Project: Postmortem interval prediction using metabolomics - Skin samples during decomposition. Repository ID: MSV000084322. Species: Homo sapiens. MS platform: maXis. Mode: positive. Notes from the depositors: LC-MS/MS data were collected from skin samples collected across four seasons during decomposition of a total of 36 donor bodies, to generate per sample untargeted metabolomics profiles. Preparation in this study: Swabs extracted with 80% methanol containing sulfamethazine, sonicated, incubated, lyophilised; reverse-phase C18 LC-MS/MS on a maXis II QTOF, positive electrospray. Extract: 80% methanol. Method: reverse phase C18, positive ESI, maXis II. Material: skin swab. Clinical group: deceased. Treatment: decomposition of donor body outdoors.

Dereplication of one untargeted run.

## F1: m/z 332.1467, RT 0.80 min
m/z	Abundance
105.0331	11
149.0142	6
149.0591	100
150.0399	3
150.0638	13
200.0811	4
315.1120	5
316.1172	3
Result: Best structure, with high confidence: Diethylene glycol dibenzoate, O=C(OCCOCCOC(=O)c1ccccc1)c1ccccc1 (C18H18O5, [M+NH4]+). (p = 0.95).
Ranked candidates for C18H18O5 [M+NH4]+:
  Diethylene glycol dibenzoate, O=C(OCCOCCOC(=O)c1ccccc1)c1ccccc1: 95%
  not listed: 5%
Annotated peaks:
  105.0331 C7H5O+ benzoyl
  149.0591 C9H9O2+ (piece *CCOC(=O)c1ccccc1)

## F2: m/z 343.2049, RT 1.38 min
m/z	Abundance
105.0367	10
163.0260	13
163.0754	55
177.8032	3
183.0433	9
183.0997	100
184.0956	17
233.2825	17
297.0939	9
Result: Composition C16H32NaO6+; not identified further. (p = 0.97).
Annotated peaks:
  163.0754 C10H11O2+ (loss of C6H21NaO4)

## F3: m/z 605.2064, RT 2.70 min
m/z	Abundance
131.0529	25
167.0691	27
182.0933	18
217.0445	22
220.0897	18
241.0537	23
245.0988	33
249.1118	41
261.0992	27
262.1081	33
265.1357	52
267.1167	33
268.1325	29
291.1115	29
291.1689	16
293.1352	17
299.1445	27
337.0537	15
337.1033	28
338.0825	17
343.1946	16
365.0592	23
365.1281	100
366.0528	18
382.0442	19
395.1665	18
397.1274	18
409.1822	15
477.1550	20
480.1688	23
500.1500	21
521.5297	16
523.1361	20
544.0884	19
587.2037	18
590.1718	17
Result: Not annotated.

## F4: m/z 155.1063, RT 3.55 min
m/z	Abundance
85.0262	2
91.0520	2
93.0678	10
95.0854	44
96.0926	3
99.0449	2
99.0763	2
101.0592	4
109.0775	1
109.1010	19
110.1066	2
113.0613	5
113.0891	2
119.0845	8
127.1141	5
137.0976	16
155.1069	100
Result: Composition C9H15O2+; not identified further. (p = 1.00).
Annotated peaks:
  95.0854 C7H11+ (loss of C2H4O2)
  101.0592 C5H9O2+ (loss of C4H6)
  109.1010 C8H13+ (loss of CH2O2)
  113.0613 C6H9O2+ (loss of C3H6)
  119.0845 C9H11+ (loss of 2 H2O)
  137.0976 C9H13O+ (loss of H2O)
  155.1069 precursor

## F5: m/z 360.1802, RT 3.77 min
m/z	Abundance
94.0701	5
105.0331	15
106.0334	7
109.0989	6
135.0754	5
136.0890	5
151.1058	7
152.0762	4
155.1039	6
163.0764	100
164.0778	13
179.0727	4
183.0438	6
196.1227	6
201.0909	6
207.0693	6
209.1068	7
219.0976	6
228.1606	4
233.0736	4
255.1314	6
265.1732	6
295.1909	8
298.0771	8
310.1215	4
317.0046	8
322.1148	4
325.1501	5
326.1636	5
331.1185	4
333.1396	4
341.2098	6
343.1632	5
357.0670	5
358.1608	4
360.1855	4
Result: Composition C20H26NO5+; not identified further. (p = 0.91).
Annotated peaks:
  105.0331 C7H5O+
  163.0764 C10H11O2+ (loss of C10H15NO3)
  183.0438 C12H7O2+ (loss of C8H19NO3)
  201.0909 C13H13O2+ (loss of C7H13NO3)

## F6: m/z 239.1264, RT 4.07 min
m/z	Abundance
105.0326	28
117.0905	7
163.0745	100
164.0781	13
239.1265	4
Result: C13H19O4+; most likely C13H18O4 as [M+H]+. No structure assigned. (p = 1.00).
Ranked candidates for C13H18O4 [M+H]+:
  1-(2-hydroxypropoxy)propan-2-yl benzoate, CC(O)COCC(C)OC(=O)c1ccccc1: 30%
  3-(3-hydroxypropoxy)propyl benzoate, O=C(OCCCOCCCO)c1ccccc1: 12%
  2-(2-hydroxypropoxy)propyl benzoate, CC(O)COC(C)COC(=O)c1ccccc1: 6%
  1-(1-hydroxypropan-2-yloxy)propan-2-yl benzoate, CC(CO)OCC(C)OC(=O)c1ccccc1: 6%
  2-(1-hydroxypropan-2-yloxy)propyl benzoate, CC(CO)OC(C)COC(=O)c1ccccc1: 3%
  not listed: 43%
Annotated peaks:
  105.0326 C7H5O+ (loss of C6H14O3)
  117.0905 C6H13O2+ (loss of C7H6O2)
  163.0745 C10H11O2+ (loss of C3H8O2)
  239.1265 precursor

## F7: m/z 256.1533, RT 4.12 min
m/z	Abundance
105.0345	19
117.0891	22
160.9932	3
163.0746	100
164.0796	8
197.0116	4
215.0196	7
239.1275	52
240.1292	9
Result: C13H22NO4+; most likely C13H18O4 as [M+NH4]+. No structure assigned. (p = 0.95).
Ranked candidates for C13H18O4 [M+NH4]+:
  1-(2-hydroxypropoxy)propan-2-yl benzoate, CC(O)COCC(C)OC(=O)c1ccccc1: 28%
  1-(1-hydroxypropan-2-yloxy)propan-2-yl benzoate, CC(CO)OCC(C)OC(=O)c1ccccc1: 9%
  2-(2-hydroxypropoxy)propyl benzoate, CC(O)COC(C)COC(=O)c1ccccc1: 7%
  2-(1-hydroxypropan-2-yloxy)propyl benzoate, CC(CO)OC(C)COC(=O)c1ccccc1: 3%
  not listed: 53%
Annotated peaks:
  105.0345 C7H5O+ (loss of C6H17NO3)
  163.0746 C10H11O2+ (loss of C3H11NO2)
  239.1275 C13H19O4+ (loss of NH3)

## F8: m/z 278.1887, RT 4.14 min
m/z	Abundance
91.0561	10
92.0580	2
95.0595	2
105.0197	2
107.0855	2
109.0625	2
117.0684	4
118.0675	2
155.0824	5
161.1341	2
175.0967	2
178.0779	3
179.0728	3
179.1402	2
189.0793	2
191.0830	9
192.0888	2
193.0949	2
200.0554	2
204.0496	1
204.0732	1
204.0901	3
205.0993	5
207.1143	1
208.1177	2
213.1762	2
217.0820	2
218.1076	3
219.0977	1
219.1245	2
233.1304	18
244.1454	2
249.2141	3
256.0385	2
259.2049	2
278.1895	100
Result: Composition C20H24N+; not identified further. (p = 0.99).
Annotated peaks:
  91.0561 C7H7+ (loss of C13H17N)
  107.0855 C8H11+ (loss of C12H13N)
  117.0684 C9H9+ (loss of C11H15N)
  161.1341 C12H17+ (loss of C8H7N)
  205.0993 C16H13+ (loss of C4H11N)
  233.1304 C18H17+ (loss of C2H7N)
  278.1895 precursor

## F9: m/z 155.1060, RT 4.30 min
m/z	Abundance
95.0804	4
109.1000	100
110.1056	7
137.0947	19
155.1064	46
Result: C9H15O2+; most likely C9H14O2 as [M+H]+. No structure assigned. (p = 0.98).
Ranked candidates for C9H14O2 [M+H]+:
  2-nonen-4-olide, CCCCCC1C=CC(=O)O1: 43%
  2-butan-2-yl-2,3-dihydropyran-6-one, CCC(C)C1CC=CC(=O)O1: 5%
  2-butyl-3-methyl-2H-furan-5-one, CCCCC1OC(=O)C=C1C: 3%
  not listed: 49%
Annotated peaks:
  109.1000 C8H13+ (loss of CH2O2)
  137.0947 C9H13O+ (loss of H2O)
  155.1064 precursor

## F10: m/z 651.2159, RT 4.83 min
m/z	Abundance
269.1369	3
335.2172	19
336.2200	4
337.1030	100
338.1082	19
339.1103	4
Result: Composition C36H36NaO10+; not identified further. (p = 0.98)

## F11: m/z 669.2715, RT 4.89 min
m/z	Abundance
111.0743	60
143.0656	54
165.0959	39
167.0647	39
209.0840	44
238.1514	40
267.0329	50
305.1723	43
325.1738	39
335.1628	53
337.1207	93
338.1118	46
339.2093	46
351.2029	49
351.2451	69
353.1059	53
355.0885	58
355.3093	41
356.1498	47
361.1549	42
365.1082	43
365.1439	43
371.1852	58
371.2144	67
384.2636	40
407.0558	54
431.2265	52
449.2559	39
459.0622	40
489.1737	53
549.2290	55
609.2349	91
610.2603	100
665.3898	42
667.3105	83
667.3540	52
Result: Best formula C36H39F3N2O7 as [M+H]+; not identified further.
Annotated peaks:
  111.0743 C3H9F2N2+
  143.0656 C8H9F2+
  167.0647 C4H11N2O5+
  351.2029 C20H26F3N2+
  610.2603 C34H38F2NO7+ (loss of C2H2FN)

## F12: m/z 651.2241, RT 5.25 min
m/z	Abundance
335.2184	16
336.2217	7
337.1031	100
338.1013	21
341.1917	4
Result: Composition C36H36NaO10+; not identified further. (p = 0.98)

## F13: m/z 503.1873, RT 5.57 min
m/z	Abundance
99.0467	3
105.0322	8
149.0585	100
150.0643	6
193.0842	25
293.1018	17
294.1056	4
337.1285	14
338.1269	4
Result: C26H31O10+; most likely C26H30O10 as [M+H]+. No structure assigned. (p = 0.99).
Ranked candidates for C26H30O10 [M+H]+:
  O=C(CCC(=O)OCCOCCOC(=O)c1ccccc1)OCCOCCOC(=O)c1ccccc1 (in silico): 22%
  not listed: 78%
Annotated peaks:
  105.0322 C7H5O+
  149.0585 C9H9O2+
  193.0842 C11H13O3+
  293.1018 C15H17O6+
  337.1285 C17H21O7+ (loss of C9H10O3)

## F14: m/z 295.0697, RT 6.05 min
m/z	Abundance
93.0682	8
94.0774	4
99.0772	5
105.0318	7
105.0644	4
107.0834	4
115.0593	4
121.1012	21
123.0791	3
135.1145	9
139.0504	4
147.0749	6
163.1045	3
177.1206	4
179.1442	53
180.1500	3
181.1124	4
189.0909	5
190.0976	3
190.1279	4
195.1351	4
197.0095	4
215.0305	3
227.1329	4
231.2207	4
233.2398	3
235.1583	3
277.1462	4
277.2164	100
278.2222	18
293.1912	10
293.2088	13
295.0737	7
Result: Unassigned.

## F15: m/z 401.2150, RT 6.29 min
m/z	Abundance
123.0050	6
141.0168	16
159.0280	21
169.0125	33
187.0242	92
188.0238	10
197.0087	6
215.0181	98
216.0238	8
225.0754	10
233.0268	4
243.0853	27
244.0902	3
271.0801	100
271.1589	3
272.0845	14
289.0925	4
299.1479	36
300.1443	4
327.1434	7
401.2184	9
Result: C20H33O8+; most likely C20H32O8 as [M+H]+. No structure assigned. (p = 0.98).
Annotated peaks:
  141.0168 C6H5O4+
  159.0280 C6H7O5+
  169.0125 C7H5O5+
  187.0242 C7H7O6+
  197.0087 C8H5O6+
  215.0181 C8H7O7+ (loss of C12H26O)
  225.0754 C11H13O5+ (loss of C9H20O3)
  243.0853 C11H15O6+ (loss of C9H18O2)
  271.0801 C12H15O7+ (loss of C8H18O)
  299.1479 C15H23O6+ (loss of C5H10O2)
  327.1434 C16H23O7+ (loss of C4H10O)
  401.2184 precursor

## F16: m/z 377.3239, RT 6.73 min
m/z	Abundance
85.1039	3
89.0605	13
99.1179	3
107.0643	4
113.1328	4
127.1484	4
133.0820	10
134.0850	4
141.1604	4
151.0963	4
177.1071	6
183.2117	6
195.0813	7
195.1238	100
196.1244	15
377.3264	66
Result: C21H45O5+; most likely C21H44O5 as [M+H]+. No structure assigned. (p = 0.92).
Ranked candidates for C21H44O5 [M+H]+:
  2-[2-[2-(2-tridecoxyethoxy)ethoxy]ethoxy]ethanol, CCCCCCCCCCCCCOCCOCCOCCOCCO: 43%
  2-[2-[2-[2-(11-methyldodecoxy)ethoxy]ethoxy]ethoxy]ethanol, CC(C)CCCCCCCCCCOCCOCCOCCOCCO: 5%
  not listed: 52%
Annotated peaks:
  113.1328 C8H17+
  127.1484 C9H19+
  183.2117 C13H27+ (loss of C8H18O5)
  195.1238 C8H19O5+ (loss of C13H26)
  377.3264 precursor

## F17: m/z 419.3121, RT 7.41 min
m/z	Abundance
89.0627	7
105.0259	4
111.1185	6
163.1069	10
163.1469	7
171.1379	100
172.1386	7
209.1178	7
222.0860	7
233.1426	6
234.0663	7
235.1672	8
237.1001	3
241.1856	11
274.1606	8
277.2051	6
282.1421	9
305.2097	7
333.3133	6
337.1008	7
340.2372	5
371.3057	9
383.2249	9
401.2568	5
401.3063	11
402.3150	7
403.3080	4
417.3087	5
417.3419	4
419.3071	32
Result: Composition C24H44NaO4+; not identified further. Another ion of the same compound would help confirm this. (p = 0.95).
Annotated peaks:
  111.1185 C8H15+
  171.1379 C10H19O2+
  209.1178 C12H17O3+
  305.2097 C17H30NaO3+ (loss of C7H14O)
  333.3133 C21H42NaO+ (loss of C3H2O3)
  401.3063 C24H42NaO3+ (loss of H2O)

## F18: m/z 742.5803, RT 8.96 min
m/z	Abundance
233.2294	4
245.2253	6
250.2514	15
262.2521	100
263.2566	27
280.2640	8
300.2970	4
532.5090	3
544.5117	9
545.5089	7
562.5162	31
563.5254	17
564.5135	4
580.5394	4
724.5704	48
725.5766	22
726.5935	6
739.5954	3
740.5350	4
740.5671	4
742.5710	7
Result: Composition C42H80NO9+; not identified further. (p = 0.99).
Annotated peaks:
  245.2253 C18H29+
  250.2514 C17H32N+
  262.2521 C18H32N+
  280.2640 C18H34NO+
  544.5117 C36H66NO2+ (loss of C6H14O7)
  562.5162 C36H68NO3+ (loss of C6H12O6)
  580.5394 C40H70NO+ (loss of C2H10O8)
  724.5704 C42H78NO8+ (loss of H2O)
